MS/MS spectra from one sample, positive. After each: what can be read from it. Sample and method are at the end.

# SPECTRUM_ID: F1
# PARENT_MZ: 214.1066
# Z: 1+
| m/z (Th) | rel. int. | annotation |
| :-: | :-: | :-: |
| 137.0589 | 100 | C8H9O2+ loss of C2H7NO2 |
| 155.0695 | 25 | C8H11O3+ loss of C2H5NO |
| 179.0691 | 23 | C10H11O3+ loss of H2O + NH3 |
| 214.1057 | 17 | C10H16NO4+ (precursor) |
| 126.0905 | 15 |  |
| 168.1009 | 10 | C9H14NO2+ loss of CH2O2 |
| 196.0955 | 9 | C10H14NO3+ loss of H2O |
| 136.0748 | 7 |  |
| 151.0746 | 6 | C9H11O2+ loss of CH5NO2 |
| 122.0594 | 6 |  |
| 197.0797 | 6 | C10H13O4+ loss of NH3 |
| 83.0849 | 5 | C6H11+ |
| 70.0648 | 5 |  |
| 144.1013 | 5 |  |
| 140.0696 | 5 |  |
| 150.0906 | 5 | C9H12NO+ loss of CH2O2 + H2O |
| 86.0594 | 5 |  |
| 109.0643 | 5 | C7H9O+ |
END
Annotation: The ion is C10H16NO4+. Retention 3.4 min.

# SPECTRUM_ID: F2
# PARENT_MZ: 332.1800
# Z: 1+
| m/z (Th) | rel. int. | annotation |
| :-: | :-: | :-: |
| 215.1377 | 100 | C10H19N2O3+ |
| 86.0959 | 76 | C5H12N+ |
| 173.0910 | 54 | C7H13N2O3+ |
| 102.0544 | 49 | C4H8NO2+ |
| 128.0698 | 32 | C6H10NO2+ |
| 201.0856 | 31 | C8H13N2O4+ |
| 170.1165 | 26 | C9H16NO2+ |
| 88.0388 | 25 | C3H6NO2+ |
| 243.1323 | 24 | C11H19N2O4+ loss of C3H7NO2 |
| 132.1011 | 12 | C6H14NO2+ |
| 114.0544 | 11 | C5H8NO2+ |
| 86.0594 | 11 | C4H8NO+ |
| 70.0284 | 11 | C3H4NO+ |
| 60.0443 | 10 | C2H6NO+ |
| 87.0435 | 9 | C4H7O2+ |
| 155.1169 | 9 | C8H15N2O+ |
| 84.0801 | 8 | C5H10N+ |
| 156.0647 | 8 | C7H10NO3+ |
END
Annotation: C14H26N3O6+; most likely C14H25N3O6 as [M+H]+. No structure assigned. Retention 3.4 min.

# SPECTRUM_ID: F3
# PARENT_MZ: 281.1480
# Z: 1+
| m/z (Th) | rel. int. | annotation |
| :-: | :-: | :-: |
| 86.0959 | 100 | C5H12N+ |
| 128.1062 | 55 | C7H14NO+ |
| 148.1112 | 32 | C10H14N+ |
| 281.1464 | 32 | C14H21N2O4+ (precursor) |
| 156.1010 | 25 | C8H14NO2+ |
| 84.0802 | 19 | C5H10N+ |
| 147.0908 | 16 | C9H11N2+ |
| 253.1528 | 12 | C13H21N2O3+ loss of CO |
| 175.1220 | 9 | C11H15N2+ |
| 176.1045 | 8 |  |
| 211.1428 | 6 | C11H19N2O2+ loss of C3H2O2 |
| 82.0646 | 4 | C5H8N+ |
END
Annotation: Tentative composition C14H21N2O4+. Retention 3.4 min.

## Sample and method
Sample origin: Mus musculus
Instrument: Q Exactive
Study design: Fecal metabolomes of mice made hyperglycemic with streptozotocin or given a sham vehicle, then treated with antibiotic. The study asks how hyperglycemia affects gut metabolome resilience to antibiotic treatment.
Sample: strain: C57BL/6J; material: feces; method: Q Exactive
Project: Hyperglycemic Gut Antibiotic Resilience
Accession: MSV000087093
